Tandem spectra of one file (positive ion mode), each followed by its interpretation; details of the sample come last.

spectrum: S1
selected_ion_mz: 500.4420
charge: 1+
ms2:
- {MZ: 109.102, i: 8, assignment: "C8H13+"}
- {MZ: 123.118, i: 7, assignment: "C9H15+"}
- {MZ: 149.133, i: 9, assignment: "C11H17+"}
- {MZ: 163.147, i: 7, assignment: "C12H19+"}
- {MZ: 191.177, i: 14, assignment: "C14H23+"}
- {MZ: 203.179, i: 9, assignment: "C15H23+"}
- {MZ: 205.193, i: 28, assignment: "C15H25+"}
- {MZ: 206.197, i: 5}
- {MZ: 217.193, i: 15, assignment: "C16H25+"}
- {MZ: 219.209, i: 12, assignment: "C16H27+"}
- {MZ: 231.208, i: 8, assignment: "C17H27+"}
- {MZ: 245.225, i: 4, assignment: "C18H29+"}
- {MZ: 299.271, i: 8, assignment: "C22H35+"}
- {MZ: 339.302, i: 6, assignment: "C25H39+"}
- {MZ: 423.397, i: 100, assignment: "C31H51+ loss of C2H7NO2"}
- {MZ: 424.401, i: 33}
- {MZ: 425.401, i: 4}
- {MZ: 483.423, i: 5, assignment: "C33H55O2+ loss of NH3"}
Assignment: C33H58NO2+; most likely C33H54O2 as [M+NH4]+. No structure assigned. (p = 0.95). tR 19.0 min.

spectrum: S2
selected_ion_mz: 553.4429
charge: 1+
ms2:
- {MZ: 109.065, i: 13, assignment: "C7H9O+"}
- {MZ: 181.049, i: 100, assignment: "C9H9O4+"}
- {MZ: 182.052, i: 11}
- {MZ: 199.060, i: 75, assignment: "C9H11O5+"}
- {MZ: 200.062, i: 8}
- {MZ: 311.183, i: 7, assignment: "C17H27O5+"}
Assignment: C33H61O6+; most likely C33H60O6 as [M+H]+. No structure assigned. (p = 0.96). tR 17.1 min.
Candidates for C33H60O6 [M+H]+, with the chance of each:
13% tris(2-ethylhexyl) cyclohexane-1,2,4-tricarboxylate, CCCCC(CC)COC(=O)C1CCC(C(=O)OCC(CC)CCCC)C(C(=O)OCC(CC)CCCC)C1
13% tris(2-ethylhexyl) cyclohexane-1,2,3-tricarboxylate, CCCCC(CC)COC(=O)C1CCCC(C(=O)OCC(CC)CCCC)C1C(=O)OCC(CC)CCCC
6% trioctyl cyclohexane-1,3,5-tricarboxylate, CCCCCCCCOC(=O)C1CC(C(=O)OCCCCCCCC)CC(C(=O)OCCCCCCCC)C1
4% tris(2-ethylhexyl) cyclohexane-1,3,5-tricarboxylate, CCCCC(CC)COC(=O)C1CC(C(=O)OCC(CC)CCCC)CC(C(=O)OCC(CC)CCCC)C1
3% tris(6-methylheptyl) cyclohexane-1,3,5-tricarboxylate, CC(C)CCCCCOC(=O)C1CC(C(=O)OCCCCCC(C)C)CC(C(=O)OCCCCCC(C)C)C1
61% none of these

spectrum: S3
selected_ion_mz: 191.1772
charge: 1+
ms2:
- {MZ: 81.071, i: 2, assignment: "C6H9+"}
- {MZ: 83.088, i: 1}
- {MZ: 93.071, i: 6, assignment: "C7H9+ loss of C7H14"}
- {MZ: 95.086, i: 19, assignment: "C7H11+ loss of C7H12"}
- {MZ: 96.091, i: 2}
- {MZ: 97.103, i: 2, assignment: "C7H13+ loss of C7H10"}
- {MZ: 107.087, i: 7, assignment: "C8H11+ loss of C6H12"}
- {MZ: 109.102, i: 10, assignment: "C8H13+ loss of C6H10"}
- {MZ: 111.120, i: 1}
- {MZ: 121.101, i: 24, assignment: "C9H13+ loss of C5H10"}
- {MZ: 122.105, i: 2}
- {MZ: 123.116, i: 2, assignment: "C9H15+ loss of C5H8"}
- {MZ: 135.115, i: 18, assignment: "C10H15+ loss of C4H8"}
- {MZ: 136.121, i: 2}
- {MZ: 149.132, i: 4, assignment: "C11H17+ loss of C3H6"}
- {MZ: 163.145, i: 1}
- {MZ: 191.178, i: 100, assignment: "C14H23+ precursor"}
Assignment: The ion is C14H23+. (p = 1.00). tR 17.4 min.

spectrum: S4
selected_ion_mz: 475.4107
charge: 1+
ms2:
- {MZ: 107.049, i: 56, assignment: "C7H7O+"}
- {MZ: 108.054, i: 6}
- {MZ: 149.059, i: 100, assignment: "C9H9O2+"}
- {MZ: 150.064, i: 8}
- {MZ: 163.112, i: 17, assignment: "C11H15O+"}
- {MZ: 167.071, i: 54, assignment: "C9H11O3+"}
- {MZ: 205.121, i: 8, assignment: "C13H17O2+"}
- {MZ: 397.383, i: 8, assignment: "C29H49+ loss of C2H6O3"}
- {MZ: 419.348, i: 15, assignment: "C27H47O3+ loss of C4H8"}
- {MZ: 420.355, i: 6}
- {MZ: 473.316, i: 7}
Assignment: C31H55O3+; most likely C31H54O3 as [M+H]+. No structure assigned. Class: Fatty Acyls. (p = 0.96). tR 19.2 min.
Candidates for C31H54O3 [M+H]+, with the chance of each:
60% octadecyl 3-(3-tert-butyl-4-hydroxyphenyl)propanoate, CCCCCCCCCCCCCCCCCCOC(=O)CCc1ccc(O)c(C(C)(C)C)c1
4% tetradecyl 3-(3,5-ditert-butyl-4-hydroxyphenyl)propanoate, CCCCCCCCCCCCCCOC(=O)CCc1cc(C(C)(C)C)c(O)c(C(C)(C)C)c1
36% none of these

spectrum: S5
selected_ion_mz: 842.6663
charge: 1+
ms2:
- {MZ: 280.262, i: 5, assignment: "C18H34NO+"}
- {MZ: 662.609, i: 16, assignment: "C42H80NO4+"}
- {MZ: 663.613, i: 7}
- {MZ: 680.619, i: 100, assignment: "C42H82NO5+"}
- {MZ: 681.622, i: 47}
- {MZ: 682.624, i: 9}
Assignment: The ion is C48H92NO10+. Class: Sphingolipids. (p = 0.99). tR 16.9 min.

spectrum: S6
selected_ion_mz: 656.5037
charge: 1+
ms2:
- {MZ: 179.068, i: 4, assignment: "C10H11O3+"}
- {MZ: 207.064, i: 20, assignment: "C11H11O4+"}
- {MZ: 225.074, i: 100, assignment: "C11H13O5+"}
- {MZ: 226.078, i: 12}
- {MZ: 243.085, i: 56, assignment: "C11H15O6+"}
- {MZ: 244.087, i: 7}
- {MZ: 255.086, i: 6, assignment: "C12H15O6+"}
- {MZ: 264.120, i: 8, assignment: "C14H18NO4+"}
- {MZ: 265.124, i: 5, assignment: "C18H17O2+"}
- {MZ: 269.102, i: 4, assignment: "C13H17O6+"}
- {MZ: 282.133, i: 11, assignment: "C14H20NO5+"}
- {MZ: 283.134, i: 6}
- {MZ: 337.200, i: 37, assignment: "C19H29O5+"}
- {MZ: 338.203, i: 8}
- {MZ: 355.209, i: 34, assignment: "C19H31O6+"}
- {MZ: 356.212, i: 7}
- {MZ: 467.336, i: 46, assignment: "C27H47O6+"}
- {MZ: 468.339, i: 15}
- {MZ: 579.460, i: 5, assignment: "C35H63O6+ loss of C2H7NO2"}
Assignment: C37H70NO8+; most likely C37H66O8 as [M+NH4]+. No structure assigned. Class: Carboxylic acids and derivatives. (p = 0.94). tR 17.1 min.

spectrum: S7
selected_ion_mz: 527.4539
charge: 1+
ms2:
- {MZ: 109.099, i: 5}
- {MZ: 111.116, i: 6, assignment: "C8H15+"}
- {MZ: 121.060, i: 13}
- {MZ: 123.119, i: 13}
- {MZ: 137.130, i: 6}
- {MZ: 149.130, i: 4, assignment: "C6H17N2O2+"}
- {MZ: 179.186, i: 5}
- {MZ: 191.183, i: 7}
- {MZ: 229.192, i: 12}
- {MZ: 231.206, i: 17, assignment: "C12H27N2O2+"}
- {MZ: 389.412, i: 5, assignment: "C28H53+"}
- {MZ: 409.382, i: 100}
- {MZ: 410.379, i: 20, assignment: "C29H48N+"}
- {MZ: 469.399, i: 4, assignment: "C32H53O2+ loss of C2H6N2"}
- {MZ: 525.496, i: 4}
Assignment: The ion is C34H59N2O2+. This ion alone may not settle the call. (p = 0.91). tR 18.0 min.

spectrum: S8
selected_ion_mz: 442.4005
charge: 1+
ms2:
- {MZ: 95.086, i: 17, assignment: "C7H11+"}
- {MZ: 109.101, i: 21, assignment: "C8H13+"}
- {MZ: 123.115, i: 13, assignment: "C9H15+"}
- {MZ: 125.095, i: 41, assignment: "C8H13O+"}
- {MZ: 135.116, i: 12, assignment: "C10H15+"}
- {MZ: 149.132, i: 30, assignment: "C11H17+"}
- {MZ: 163.147, i: 19, assignment: "C12H19+"}
- {MZ: 179.142, i: 9, assignment: "C12H19O+"}
- {MZ: 189.162, i: 12, assignment: "C14H21+"}
- {MZ: 191.179, i: 51, assignment: "C14H23+"}
- {MZ: 203.177, i: 26, assignment: "C15H23+"}
- {MZ: 205.193, i: 32, assignment: "C15H25+"}
- {MZ: 217.194, i: 12, assignment: "C16H25+"}
- {MZ: 219.173, i: 13, assignment: "C15H23O+"}
- {MZ: 219.209, i: 33, assignment: "C16H27+"}
- {MZ: 233.227, i: 9, assignment: "C17H29+"}
- {MZ: 407.368, i: 22, assignment: "C30H47+ loss of H2O + NH3"}
- {MZ: 409.378, i: 19}
- {MZ: 423.401, i: 10}
- {MZ: 425.377, i: 100, assignment: "C30H49O+ loss of NH3"}
- {MZ: 426.380, i: 34}
- {MZ: 427.380, i: 11}
Assignment: C30H52NO+; most likely C30H48O as [M+NH4]+. No structure assigned. (p = 0.90). tR 16.9 min.

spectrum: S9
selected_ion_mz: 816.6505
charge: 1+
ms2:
- {MZ: 280.264, i: 5, assignment: "C18H34NO+"}
- {MZ: 636.593, i: 15, assignment: "C40H78NO4+"}
- {MZ: 637.596, i: 7}
- {MZ: 654.602, i: 100, assignment: "C40H80NO5+"}
- {MZ: 655.606, i: 44}
- {MZ: 656.607, i: 9}
- {MZ: 816.639, i: 5}
Assignment: Lipid HexCer 40:1;O4 (C46H89NO10, [M+H]+); chains and positions are not fixed. (p = 0.93). tR 16.9 min.

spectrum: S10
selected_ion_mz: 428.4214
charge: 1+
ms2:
- {MZ: 81.072, i: 48}
- {MZ: 95.087, i: 100, assignment: "C7H11+"}
- {MZ: 97.101, i: 35, assignment: "C7H13+"}
- {MZ: 109.101, i: 75, assignment: "C8H13+"}
- {MZ: 121.102, i: 32, assignment: "C9H13+"}
- {MZ: 123.117, i: 60, assignment: "C9H15+"}
- {MZ: 135.115, i: 48, assignment: "C10H15+"}
- {MZ: 137.132, i: 86, assignment: "C10H17+"}
- {MZ: 149.131, i: 64, assignment: "C11H17+"}
- {MZ: 163.147, i: 69, assignment: "C12H19+"}
- {MZ: 175.145, i: 21}
- {MZ: 177.162, i: 50, assignment: "C13H21+"}
- {MZ: 179.177, i: 22}
- {MZ: 191.180, i: 35, assignment: "C14H23+"}
- {MZ: 205.192, i: 33}
- {MZ: 217.196, i: 23, assignment: "C16H25+"}
- {MZ: 219.207, i: 21}
- {MZ: 231.208, i: 26, assignment: "C17H27+"}
- {MZ: 261.259, i: 27, assignment: "C19H33+"}
- {MZ: 329.318, i: 25, assignment: "C24H41+ loss of C6H13N"}
- {MZ: 411.395, i: 58, assignment: "C30H51+ loss of NH3"}
- {MZ: 428.420, i: 19, assignment: "C30H54N+ precursor"}
Assignment: The ion is C30H54N+. (p = 0.99). tR 19.2 min.

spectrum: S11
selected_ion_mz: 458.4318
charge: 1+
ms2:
- {MZ: 109.101, i: 12, assignment: "C8H13+"}
- {MZ: 123.116, i: 11, assignment: "C9H15+"}
- {MZ: 125.096, i: 12, assignment: "C8H13O+"}
- {MZ: 135.116, i: 11, assignment: "C10H15+"}
- {MZ: 149.132, i: 14, assignment: "C11H17+"}
- {MZ: 163.148, i: 21, assignment: "C12H19+"}
- {MZ: 177.162, i: 14, assignment: "C13H21+"}
- {MZ: 189.164, i: 12, assignment: "C14H21+"}
- {MZ: 191.178, i: 100, assignment: "C14H23+"}
- {MZ: 192.182, i: 15}
- {MZ: 203.177, i: 26, assignment: "C15H23+"}
- {MZ: 205.194, i: 10, assignment: "C15H25+"}
- {MZ: 217.194, i: 9, assignment: "C16H25+"}
- {MZ: 219.209, i: 24, assignment: "C16H27+"}
- {MZ: 233.224, i: 20, assignment: "C17H29+"}
- {MZ: 423.397, i: 70, assignment: "C31H51+ loss of H2O + NH3"}
- {MZ: 424.400, i: 25}
- {MZ: 439.391, i: 26}
- {MZ: 440.395, i: 15}
- {MZ: 441.406, i: 45, assignment: "C31H53O+ loss of NH3"}
- {MZ: 442.409, i: 14}
- {MZ: 458.436, i: 13, assignment: "C31H56NO+ precursor"}
Assignment: The ion is C31H56NO+. (p = 0.98). tR 17.4 min.

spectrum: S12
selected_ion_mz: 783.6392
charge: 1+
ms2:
- {MZ: 95.089, i: 12}
- {MZ: 117.086, i: 10}
- {MZ: 121.102, i: 10, assignment: "C9H13+"}
- {MZ: 123.116, i: 9, assignment: "C9H15+"}
- {MZ: 124.088, i: 9}
- {MZ: 135.116, i: 15, assignment: "C10H15+"}
- {MZ: 141.171, i: 11}
- {MZ: 149.128, i: 11, assignment: "C6H17N2O2+"}
- {MZ: 167.110, i: 10}
- {MZ: 175.129, i: 9}
- {MZ: 184.070, i: 9}
- {MZ: 191.182, i: 15}
- {MZ: 233.179, i: 9}
- {MZ: 241.077, i: 11}
- {MZ: 245.223, i: 8, assignment: "C13H29N2O2+"}
- {MZ: 325.312, i: 8, assignment: "C21H41O2+"}
- {MZ: 409.378, i: 17}
- {MZ: 483.338, i: 9}
- {MZ: 602.474, i: 11}
- {MZ: 603.496, i: 9}
- {MZ: 781.610, i: 13}
- {MZ: 783.645, i: 100}
Assignment: Lipid: SM 40:3;O2 (C45H87N2O6P, [M+H]+). Only the total of carbons and double bonds is known. tR 19.8 min.

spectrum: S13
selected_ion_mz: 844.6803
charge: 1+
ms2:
- {MZ: 280.260, i: 4, assignment: "C18H34NO+"}
- {MZ: 664.622, i: 13, assignment: "C42H82NO4+"}
- {MZ: 665.626, i: 6}
- {MZ: 682.634, i: 100, assignment: "C42H84NO5+"}
- {MZ: 683.636, i: 46}
- {MZ: 684.638, i: 10}
Assignment: C48H94NO10+; most likely C48H93NO10 as [M+H]+. No structure assigned. Class: Sphingolipids. (p = 0.96). tR 18.1 min.

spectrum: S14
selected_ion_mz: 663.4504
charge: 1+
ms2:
- {MZ: 495.266, i: 17, assignment: "C30H40O4P+"}
- {MZ: 496.270, i: 5}
- {MZ: 551.329, i: 47, assignment: "C34H48O4P+"}
- {MZ: 552.332, i: 16}
- {MZ: 607.391, i: 79, assignment: "C38H56O4P+ loss of C4H8"}
- {MZ: 608.392, i: 31}
- {MZ: 609.397, i: 6}
- {MZ: 663.455, i: 100, assignment: "C42H64O4P+ precursor"}
Assignment: C42H63O4P, seen as [M+H]+. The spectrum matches Tris(2,4-di-tert-butylphenyl)phosphate, c1cc(C(C)(C)C)cc(C(C)(C)C)c1OP(=O)(Oc1ccc(C(C)(C)C)cc1C(C)(C)C)Oc1ccc(C(C)(C)C)cc1C(C)(C)C (MSI level 2). Belongs to Organic acids and derivatives > Organic phosphoric acids and derivatives. tR 18.6 min.

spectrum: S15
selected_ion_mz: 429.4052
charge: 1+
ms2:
- {MZ: 81.071, i: 5, assignment: "C6H9+"}
- {MZ: 95.086, i: 17, assignment: "C7H11+"}
- {MZ: 97.101, i: 6, assignment: "C7H13+"}
- {MZ: 109.102, i: 13, assignment: "C8H13+"}
- {MZ: 111.115, i: 9, assignment: "C8H15+"}
- {MZ: 121.101, i: 6, assignment: "C9H13+"}
- {MZ: 123.115, i: 8, assignment: "C9H15+"}
- {MZ: 125.131, i: 6, assignment: "C9H17+"}
- {MZ: 135.118, i: 6, assignment: "C10H15+"}
- {MZ: 137.131, i: 11, assignment: "C10H17+"}
- {MZ: 151.150, i: 13, assignment: "C11H19+"}
- {MZ: 189.160, i: 8}
- {MZ: 191.178, i: 39, assignment: "C14H23+"}
- {MZ: 192.180, i: 7}
- {MZ: 203.179, i: 10, assignment: "C15H23+"}
- {MZ: 205.193, i: 7, assignment: "C15H25+"}
- {MZ: 207.209, i: 16, assignment: "C15H27+"}
- {MZ: 217.193, i: 5, assignment: "C16H25+"}
- {MZ: 219.208, i: 7, assignment: "C16H27+"}
- {MZ: 411.394, i: 26, assignment: "C30H51+ loss of H2O"}
- {MZ: 412.401, i: 10}
- {MZ: 429.406, i: 100, assignment: "C30H53O+ precursor"}
Assignment: C30H53O+; most likely C30H52O as [M+H]+. No structure assigned. (p = 0.98). tR 18.2 min.

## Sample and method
Source given for the study: eudicotyledons
Mass spectrometer: Maxis II q-TOF
Preparation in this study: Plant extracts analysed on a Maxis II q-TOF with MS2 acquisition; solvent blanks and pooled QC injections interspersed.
Material: stem
Data set: Various plant parts
Keywords: Euphorbia, LC-MS
